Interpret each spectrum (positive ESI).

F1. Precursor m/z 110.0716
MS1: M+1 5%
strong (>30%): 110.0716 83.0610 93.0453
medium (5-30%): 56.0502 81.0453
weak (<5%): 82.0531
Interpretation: The ion is C5H8N3+. Possibly formed in the source. Estimated probability 1.00. It comes off at 683 s. Energy setting: 30.
Peak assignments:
- 56.0502 = C3H6N+ loss of C2H2N2
- 81.0453 = C4H5N2+ loss of CH3N
- 83.0610 = C4H7N2+ loss of HCN
- 93.0453 = C5H5N2+ loss of NH3
- 110.0716 = C5H8N3+ (precursor)

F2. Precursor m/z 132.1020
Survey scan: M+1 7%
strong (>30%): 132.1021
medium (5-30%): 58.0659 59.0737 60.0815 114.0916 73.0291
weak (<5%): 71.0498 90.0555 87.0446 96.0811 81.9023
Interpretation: The ion is C6H14NO2+. Class: Organonitrogen compounds. Possibly formed in the source. Estimated probability 1.00. It comes off at 683 s. Energy setting: 30.
Peak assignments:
- 58.0659 = C3H8N+ loss of C3H6O2
- 60.0815 = C3H10N+ loss of C3H4O2
- 71.0498 = C4H7O+ loss of C2H7NO
- 73.0291 = C3H5O2+ loss of C3H9N
- 87.0446 = C4H7O2+ loss of C2H7N
- 90.0555 = C3H8NO2+ loss of C3H6
- 96.0811 = C6H10N+ loss of 2 H2O
- 114.0916 = C6H12NO+ loss of H2O
- 132.1021 = C6H14NO2+ (precursor)

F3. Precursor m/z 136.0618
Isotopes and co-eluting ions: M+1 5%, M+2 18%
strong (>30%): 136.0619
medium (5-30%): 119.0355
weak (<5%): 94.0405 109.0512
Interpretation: The ion is C5H6N5+. Possibly formed in the source. Estimated probability 1.00. It comes off at 683 s. Energy setting: 30.
Peak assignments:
- 94.0405 = C4H4N3+ loss of CH2N2
- 109.0512 = C4H5N4+ loss of HCN
- 119.0355 = C5H3N4+ loss of NH3
- 136.0619 = C5H6N5+ (precursor)

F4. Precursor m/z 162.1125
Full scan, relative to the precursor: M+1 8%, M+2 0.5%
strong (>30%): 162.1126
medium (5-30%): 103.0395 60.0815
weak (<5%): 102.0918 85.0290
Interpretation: The ion is C7H16NO3+. Estimated probability 1.00. It comes off at 684 s. Energy setting: 30.
Peak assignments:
- 60.0815 = C3H10N+
- 85.0290 = C4H5O2+ loss of C3H11NO
- 102.0918 = C5H12NO+ loss of C2H4O2
- 103.0395 = C4H7O3+ loss of C3H9N
- 162.1126 = C7H16NO3+ (precursor)

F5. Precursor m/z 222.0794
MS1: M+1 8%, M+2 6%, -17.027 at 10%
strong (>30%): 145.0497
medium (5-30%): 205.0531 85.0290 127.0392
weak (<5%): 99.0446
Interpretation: Formula only (level 4): C8H15NO4S, [M+H]+. It comes off at 684 s. Energy setting: 30.
Peak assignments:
- 85.0290 = C4H5O2+
- 127.0392 = C6H7O3+ loss of C2H9NOS
- 145.0497 = C6H9O4+ loss of C2H7NS
- 205.0531 = C8H13O4S+ loss of NH3

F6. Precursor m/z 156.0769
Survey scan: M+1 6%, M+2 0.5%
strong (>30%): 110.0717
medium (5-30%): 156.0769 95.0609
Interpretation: C6H9N3O2, seen as [M+H]+; assigned to histidine, NC(Cc1c[nH]cn1)C(=O)O. Class: Carboxylic acids and derivatives. Estimated probability 0.91. It comes off at 684 s. Energy setting: 30.
Peak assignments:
- 95.0609 = C5H7N2+ loss of CH3NO2
- 110.0717 = C5H8N3+ histidine immonium
- 156.0769 = C6H10N3O2+ (precursor)
Candidates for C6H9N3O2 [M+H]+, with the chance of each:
- 91% histidine, NC(Cc1c[nH]cn1)C(=O)O
- 9% other

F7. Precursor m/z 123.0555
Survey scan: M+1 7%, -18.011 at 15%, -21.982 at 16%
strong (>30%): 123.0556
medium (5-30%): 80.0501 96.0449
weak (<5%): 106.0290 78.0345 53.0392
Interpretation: Putatively Nicotinamide (C6H6N2O, [M+H]+): NC(=O)c1cccnc1. Class: Pyridines and derivatives. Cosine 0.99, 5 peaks. It comes off at 685 s. Energy setting: 30.
Peak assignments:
- 53.0392 = C4H5+ loss of C2H2N2O
- 78.0345 = C5H4N+ loss of CH3NO
- 80.0501 = C5H6N+ loss of HNCO
- 96.0449 = C5H6NO+ loss of HCN
- 106.0290 = C6H4NO+ loss of NH3
- 123.0556 = C6H7N2O+ (precursor)

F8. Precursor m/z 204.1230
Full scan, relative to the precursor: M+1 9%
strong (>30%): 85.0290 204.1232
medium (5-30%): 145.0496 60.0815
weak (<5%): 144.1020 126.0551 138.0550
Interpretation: The ion is C9H18NO4+. Class: Carboxylic acids and derivatives. Estimated probability 1.00. It comes off at 685 s. Energy setting: 30.
Peak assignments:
- 60.0815 = C3H10N+
- 85.0290 = C4H5O2+
- 144.1020 = C7H14NO2+ loss of C2H4O2
- 145.0496 = C6H9O4+ loss of C3H9N
- 204.1232 = C9H18NO4+ (precursor)

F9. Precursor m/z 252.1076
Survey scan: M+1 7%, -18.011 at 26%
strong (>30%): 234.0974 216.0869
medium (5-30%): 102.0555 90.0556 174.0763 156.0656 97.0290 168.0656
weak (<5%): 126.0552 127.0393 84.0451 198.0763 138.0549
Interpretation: C9H18NO7+; most likely C9H17NO7 as [M+H]+. No structure assigned. Class: Carboxylic acids and derivatives. Estimated probability 0.97. It comes off at 685 s. Energy setting: 30.
Peak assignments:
- 84.0451 = C4H6NO+
- 90.0556 = C3H8NO2+
- 97.0290 = C5H5O2+
- 102.0555 = C4H8NO2+
- 126.0552 = C6H8NO2+
- 127.0393 = C6H7O3+
- 156.0656 = C7H10NO3+ loss of C2H8O4
- 168.0656 = C8H10NO3+ loss of CH8O4
- 174.0763 = C7H12NO4+ loss of C2H6O3
- 216.0869 = C9H14NO5+ loss of 2 H2O
- 234.0974 = C9H16NO6+ loss of H2O
Candidates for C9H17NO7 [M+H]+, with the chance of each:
- 21% N-(1-Deoxy-1-fructosyl)alanine, CC(NCC1(O)OC(CO)C(O)C1O)C(=O)O
- 16% N-(1-deoxy-fructopyranos-1-yl)-alanine betaine, CC(NCC1(O)OCC(O)C(O)C1O)C(=O)O
- 14% CC(NC(C=O)C(O)C(O)C(O)CO)C(=O)O
- 4% CC(NCC(=O)C(O)C(O)C(O)CO)C(=O)O
- 45% other

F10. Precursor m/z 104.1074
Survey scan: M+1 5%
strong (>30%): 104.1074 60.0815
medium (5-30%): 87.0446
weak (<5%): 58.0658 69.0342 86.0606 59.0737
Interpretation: C5H14NO, seen as [M]+; assigned to Choline, C[N+](C)(C)CCO. Class: Organonitrogen compounds. Estimated probability 0.92. It comes off at 685 s. Energy setting: 30.
Peak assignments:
- 58.0658 = C3H8N+ dimethyliminium
- 60.0815 = C3H10N+ protonated trimethylamine
- 104.1074 = C5H14NO+ (precursor)
Candidates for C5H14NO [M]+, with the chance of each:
- 92% Choline, C[N+](C)(C)CCO
- 8% other

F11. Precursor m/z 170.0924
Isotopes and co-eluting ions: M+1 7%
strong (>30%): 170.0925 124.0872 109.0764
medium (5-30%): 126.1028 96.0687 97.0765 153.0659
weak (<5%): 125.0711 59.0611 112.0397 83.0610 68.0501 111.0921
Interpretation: 3-methylhistidine, C7H11N3O2, [M+H]+, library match (level 2). SMILES Cn1cncc1CC(N)C(=O)O. Compound class: Organic acids and derivatives / Carboxylic acids and derivatives. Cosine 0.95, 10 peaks. It comes off at 686 s. Energy setting: 30.
Peak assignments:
- 59.0611 = C2H7N2+
- 68.0501 = C4H6N+
- 83.0610 = C4H7N2+ from *c1cncn1C
- 97.0765 = C5H9N2+ from *Cc1cncn1C
- 109.0764 = C6H9N2+ loss of CH3NO2
- 112.0397 = C5H6NO2+ loss of C2H6N2
- 124.0872 = C6H10N3+ loss of CH2O2
- 125.0711 = C6H9N2O+ loss of CH3NO
- 126.1028 = C6H12N3+ loss of CO2
- 153.0659 = C7H9N2O2+ loss of NH3
- 170.0925 = C7H12N3O2+ (precursor)

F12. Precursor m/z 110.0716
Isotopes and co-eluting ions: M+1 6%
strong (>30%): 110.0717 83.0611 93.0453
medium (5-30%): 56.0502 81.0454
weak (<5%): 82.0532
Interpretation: The ion is C5H8N3+. Possibly formed in the source. Estimated probability 1.00. It comes off at 686 s. Energy setting: 30.
Peak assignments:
- 56.0502 = C3H6N+ loss of C2H2N2
- 81.0454 = C4H5N2+ loss of CH3N
- 83.0611 = C4H7N2+ loss of HCN
- 93.0453 = C5H5N2+ loss of NH3
- 110.0717 = C5H8N3+ (precursor)

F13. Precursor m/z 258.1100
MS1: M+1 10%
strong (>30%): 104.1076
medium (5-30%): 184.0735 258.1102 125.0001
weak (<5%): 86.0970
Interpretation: Level 2: Glycero-3-phosphocholine | C8H20NO6P | [M+H]+ | C[N+](C)(C)CCOP(=O)([O-])OCC(O)CO. Compound class: Glycerophospholipids. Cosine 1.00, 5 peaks. It comes off at 686 s. Energy setting: 30.
Peak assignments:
- 86.0970 = C5H12N+
- 104.1076 = C5H14NO+
- 125.0001 = C2H6O4P+
- 184.0735 = C5H15NO4P+ loss of C3H6O2
- 258.1102 = C8H21NO6P+ (precursor)

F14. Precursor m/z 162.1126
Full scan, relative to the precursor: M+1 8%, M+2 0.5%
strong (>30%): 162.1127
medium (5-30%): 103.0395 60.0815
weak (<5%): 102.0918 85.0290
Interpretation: The ion is C7H16NO3+. Estimated probability 1.00. It comes off at 687 s. Energy setting: 30.
Peak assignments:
- 60.0815 = C3H10N+
- 85.0290 = C4H5O2+ loss of C3H11NO
- 102.0918 = C5H12NO+ loss of C2H4O2
- 103.0395 = C4H7O3+ loss of C3H9N
- 162.1127 = C7H16NO3+ (precursor)

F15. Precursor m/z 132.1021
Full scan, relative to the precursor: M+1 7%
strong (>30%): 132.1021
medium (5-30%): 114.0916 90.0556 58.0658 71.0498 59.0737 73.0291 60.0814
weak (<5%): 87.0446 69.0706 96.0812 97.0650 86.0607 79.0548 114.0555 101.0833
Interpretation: The ion is C6H14NO2+. Possibly formed in the source. Estimated probability 0.99. It comes off at 687 s. Energy setting: 30.
Peak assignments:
- 58.0658 = C3H8N+ loss of C3H6O2
- 60.0814 = C3H10N+ loss of C3H4O2
- 69.0706 = C5H9+ loss of CH5NO2
- 71.0498 = C4H7O+ loss of C2H7NO
- 73.0291 = C3H5O2+ loss of C3H9N
- 79.0548 = C6H7+ loss of 2 H2O + NH3
- 86.0607 = C4H8NO+ loss of C2H6O
- 87.0446 = C4H7O2+ loss of C2H7N
- 90.0556 = C3H8NO2+ loss of C3H6
- 96.0812 = C6H10N+ loss of 2 H2O
- 97.0650 = C6H9O+ loss of H2O + NH3
- 114.0916 = C6H12NO+ loss of H2O
- 132.1021 = C6H14NO2+ (precursor)

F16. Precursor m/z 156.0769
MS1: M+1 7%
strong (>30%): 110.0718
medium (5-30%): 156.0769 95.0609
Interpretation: C6H9N3O2, seen as [M+H]+; assigned to histidine, NC(Cc1c[nH]cn1)C(=O)O. Class: Carboxylic acids and derivatives. Estimated probability 0.91. It comes off at 688 s. Energy setting: 30.
Peak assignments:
- 95.0609 = C5H7N2+ loss of CH3NO2
- 110.0718 = C5H8N3+ histidine immonium
- 156.0769 = C6H10N3O2+ (precursor)
Candidates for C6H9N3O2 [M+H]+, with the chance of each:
- 91% histidine, NC(Cc1c[nH]cn1)C(=O)O
- 9% other

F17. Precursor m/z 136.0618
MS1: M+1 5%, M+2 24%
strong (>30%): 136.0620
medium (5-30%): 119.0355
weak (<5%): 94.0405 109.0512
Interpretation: The ion is C5H6N5+. Possibly formed in the source. Estimated probability 1.00. It comes off at 688 s. Energy setting: 30.
Peak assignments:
- 94.0405 = C4H4N3+ loss of CH2N2
- 109.0512 = C4H5N4+ loss of HCN
- 119.0355 = C5H3N4+ loss of NH3
- 136.0620 = C5H6N5+ (precursor)

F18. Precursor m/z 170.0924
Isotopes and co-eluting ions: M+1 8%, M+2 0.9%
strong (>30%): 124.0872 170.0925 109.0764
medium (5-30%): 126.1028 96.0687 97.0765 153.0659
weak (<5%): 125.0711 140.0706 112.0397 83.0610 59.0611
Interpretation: Neutral formula C7H11N3O2 ([M+H]+); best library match 3-methylhistidine, SMILES Cn1cncc1CC(N)C(=O)O. Alternative with the same formula: N-Methylhistidine (CNC(Cc1c[nH]cn1)C(=O)O). Belongs to Carboxylic acids and derivatives. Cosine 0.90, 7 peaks. It comes off at 689 s. Energy setting: 30.
Peak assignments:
- 83.0610 = C4H7N2+ loss of C3H5NO2
- 97.0765 = C5H9N2+ loss of C2H3NO2
- 109.0764 = C6H9N2+ loss of CH3NO2
- 124.0872 = C6H10N3+ loss of CH2O2
- 126.1028 = C6H12N3+ loss of CO2
- 153.0659 = C7H9N2O2+ loss of NH3
- 170.0925 = C7H12N3O2+ (precursor)

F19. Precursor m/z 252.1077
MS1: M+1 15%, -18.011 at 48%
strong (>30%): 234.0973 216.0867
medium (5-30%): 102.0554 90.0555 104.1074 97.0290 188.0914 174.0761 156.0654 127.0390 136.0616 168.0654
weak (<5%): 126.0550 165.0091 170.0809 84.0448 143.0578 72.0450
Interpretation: C9H18NO7+; most likely C9H17NO7 as [M+H]+. No structure assigned. Class: Carboxylic acids and derivatives. Estimated probability 0.97. It comes off at 689 s. Energy setting: 30.
Peak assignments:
- 90.0555 = C3H8NO2+
- 97.0290 = C5H5O2+
- 102.0554 = C4H8NO2+
- 104.1074 = C5H14NO+
- 126.0550 = C6H8NO2+
- 127.0390 = C6H7O3+
- 136.0616 = C4H10NO4+
- 156.0654 = C7H10NO3+ loss of C2H8O4
- 168.0654 = C8H10NO3+ loss of CH8O4
- 174.0761 = C7H12NO4+ loss of C2H6O3
- 216.0867 = C9H14NO5+ loss of 2 H2O
- 234.0973 = C9H16NO6+ loss of H2O
Candidates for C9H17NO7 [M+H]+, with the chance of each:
- 21% N-(1-Deoxy-1-fructosyl)alanine, CC(NCC1(O)OC(CO)C(O)C1O)C(=O)O
- 16% N-(1-deoxy-fructopyranos-1-yl)-alanine betaine, CC(NCC1(O)OCC(O)C(O)C1O)C(=O)O
- 14% CC(NC(C=O)C(O)C(O)C(O)CO)C(=O)O
- 4% CC(NCC(=O)C(O)C(O)C(O)CO)C(=O)O
- 45% other

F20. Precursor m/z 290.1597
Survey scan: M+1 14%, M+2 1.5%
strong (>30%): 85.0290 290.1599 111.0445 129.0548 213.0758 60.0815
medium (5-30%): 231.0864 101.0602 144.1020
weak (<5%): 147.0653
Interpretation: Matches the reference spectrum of CAR 6:1;O2: C13H23NO6, ion [M+H]+. Class: acylcarnitine. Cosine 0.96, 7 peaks. It comes off at 689 s. Energy setting: 30.
Peak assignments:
- 60.0815 = C3H10N+
- 85.0290 = C4H5O2+
- 111.0445 = C6H7O2+
- 129.0548 = C6H9O3+
- 144.1020 = C7H14NO2+
- 213.0758 = C10H13O5+ loss of C3H11NO
- 231.0864 = C10H15O6+ loss of C3H9N
- 290.1599 = C13H24NO6+ (precursor)

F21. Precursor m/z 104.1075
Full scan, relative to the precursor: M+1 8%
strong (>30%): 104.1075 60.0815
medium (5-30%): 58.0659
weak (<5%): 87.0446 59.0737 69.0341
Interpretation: C5H14NO, seen as [M]+; assigned to Choline, C[N+](C)(C)CCO. Class: Organonitrogen compounds. Estimated probability 0.93. It comes off at 690 s. Energy setting: 30.
Peak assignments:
- 58.0659 = C3H8N+ dimethyliminium
- 60.0815 = C3H10N+ protonated trimethylamine
- 104.1075 = C5H14NO+ (precursor)
Candidates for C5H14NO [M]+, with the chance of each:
- 93% Choline, C[N+](C)(C)CCO
- 7% other

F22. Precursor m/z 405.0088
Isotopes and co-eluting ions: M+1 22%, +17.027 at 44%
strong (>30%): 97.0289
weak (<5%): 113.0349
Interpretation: [M+H]+ of C9H14N2O12P2: Uridine 5'-diphosphate, O=c1ccn(C2OC(COP(=O)(O)OP(=O)(O)O)C(O)C2O)c(=O)[nH]1, or an isomer much like it. Class: Pyrimidine nucleotides. Estimated probability 0.96. It comes off at 690 s. Energy setting: 30.
Peak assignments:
- 97.0289 = C5H5O2+

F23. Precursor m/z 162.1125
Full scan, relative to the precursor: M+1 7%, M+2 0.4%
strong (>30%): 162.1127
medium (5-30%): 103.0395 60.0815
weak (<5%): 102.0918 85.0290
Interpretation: The ion is C7H16NO3+. Estimated probability 1.00. It comes off at 691 s. Energy setting: 30.
Peak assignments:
- 60.0815 = C3H10N+
- 85.0290 = C4H5O2+ loss of C3H11NO
- 102.0918 = C5H12NO+ loss of C2H4O2
- 103.0395 = C4H7O3+ loss of C3H9N
- 162.1127 = C7H16NO3+ (precursor)

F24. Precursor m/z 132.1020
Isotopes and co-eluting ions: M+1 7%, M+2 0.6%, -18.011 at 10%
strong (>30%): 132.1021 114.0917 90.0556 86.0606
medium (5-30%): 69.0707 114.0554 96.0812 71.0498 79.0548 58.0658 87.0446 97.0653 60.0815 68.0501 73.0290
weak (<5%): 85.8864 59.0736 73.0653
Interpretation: The ion is C6H14NO2+. Possibly formed in the source. Estimated probability 1.00. It comes off at 691 s. Energy setting: 30.
Peak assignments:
- 58.0658 = C3H8N+ loss of C3H6O2
- 60.0815 = C3H10N+ loss of C3H4O2
- 68.0501 = C4H6N+ loss of C2H8O2
- 69.0707 = C5H9+ loss of CH5NO2
- 71.0498 = C4H7O+ loss of C2H7NO
- 73.0290 = C3H5O2+ loss of C3H9N
- 73.0653 = C4H9O+ loss of C2H5NO
- 79.0548 = C6H7+ loss of 2 H2O + NH3
- 86.0606 = C4H8NO+ loss of C2H6O
- 87.0446 = C4H7O2+ loss of C2H7N
- 90.0556 = C3H8NO2+ loss of C3H6
- 96.0812 = C6H10N+ loss of 2 H2O
- 97.0653 = C6H9O+ loss of H2O + NH3
- 114.0917 = C6H12NO+ loss of H2O
- 132.1021 = C6H14NO2+ (precursor)

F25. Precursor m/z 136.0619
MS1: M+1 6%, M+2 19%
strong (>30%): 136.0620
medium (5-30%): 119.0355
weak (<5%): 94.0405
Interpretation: The ion is C5H6N5+. Possibly formed in the source. Estimated probability 1.00. It comes off at 691 s. Energy setting: 30.
Peak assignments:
- 94.0405 = C4H4N3+ loss of CH2N2
- 119.0355 = C5H3N4+ loss of NH3
- 136.0620 = C5H6N5+ (precursor)

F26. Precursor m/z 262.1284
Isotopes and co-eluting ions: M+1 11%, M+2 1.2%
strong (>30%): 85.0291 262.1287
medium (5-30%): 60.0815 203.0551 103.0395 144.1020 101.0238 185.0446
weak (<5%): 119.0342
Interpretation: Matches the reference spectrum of CAR 4:1;O2: C11H19NO6, ion [M+H]+. The places of the oxygens and of any double bond are not determined. (acylcarnitine). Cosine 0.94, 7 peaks. It comes off at 692 s. Energy setting: 30.
Peak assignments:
- 60.0815 = C3H10N+
- 85.0291 = C4H5O2+
- 101.0238 = C4H5O3+
- 103.0395 = C4H7O3+
- 144.1020 = C7H14NO2+
- 185.0446 = C8H9O5+ loss of C3H11NO
- 203.0551 = C8H11O6+ loss of C3H9N
- 262.1287 = C11H20NO6+ (precursor)

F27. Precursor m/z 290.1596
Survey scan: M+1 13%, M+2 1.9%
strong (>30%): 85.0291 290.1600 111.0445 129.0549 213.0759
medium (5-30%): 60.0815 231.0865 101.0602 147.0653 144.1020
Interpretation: Lipid CAR 6:1;O2 (C13H23NO6, [M+H]+), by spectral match. Only the carbons, unsaturation and extra oxygens of the chain are known. Compound class: acylcarnitine. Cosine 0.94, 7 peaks. It comes off at 693 s. Energy setting: 30.
Peak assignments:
- 60.0815 = C3H10N+
- 85.0291 = C4H5O2+
- 111.0445 = C6H7O2+
- 129.0549 = C6H9O3+
- 144.1020 = C7H14NO2+
- 213.0759 = C10H13O5+ loss of C3H11NO
- 231.0865 = C10H15O6+ loss of C3H9N
- 290.1600 = C13H24NO6+ (precursor)

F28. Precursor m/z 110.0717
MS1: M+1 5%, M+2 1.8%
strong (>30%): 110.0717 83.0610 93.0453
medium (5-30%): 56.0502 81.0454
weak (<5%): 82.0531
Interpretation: The ion is C5H8N3+. Possibly formed in the source. Estimated probability 1.00. It comes off at 694 s. Energy setting: 30.
Peak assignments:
- 56.0502 = C3H6N+ loss of C2H2N2
- 81.0454 = C4H5N2+ loss of CH3N
- 83.0610 = C4H7N2+ loss of HCN
- 93.0453 = C5H5N2+ loss of NH3
- 110.0717 = C5H8N3+ (precursor)

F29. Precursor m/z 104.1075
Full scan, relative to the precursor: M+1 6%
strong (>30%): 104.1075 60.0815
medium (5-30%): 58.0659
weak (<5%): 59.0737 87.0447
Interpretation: C5H14NO, seen as [M]+; assigned to Choline, C[N+](C)(C)CCO. Class: Organonitrogen compounds. Estimated probability 0.93. It comes off at 694 s. Energy setting: 30.
Peak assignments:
- 58.0659 = C3H8N+ dimethyliminium
- 60.0815 = C3H10N+ protonated trimethylamine
- 104.1075 = C5H14NO+ (precursor)
Candidates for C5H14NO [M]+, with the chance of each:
- 93% Choline, C[N+](C)(C)CCO
- 7% other

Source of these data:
Organism or sample type: Mus musculus
Acquired on: Thermo Q Exactive HF-X Orbitrap
Run details: method: HILIC positive mode; treatment: fed (control); extract: acetonitrile/methanol/water 4/4/2; material: Liver; genotype: wild type
Study: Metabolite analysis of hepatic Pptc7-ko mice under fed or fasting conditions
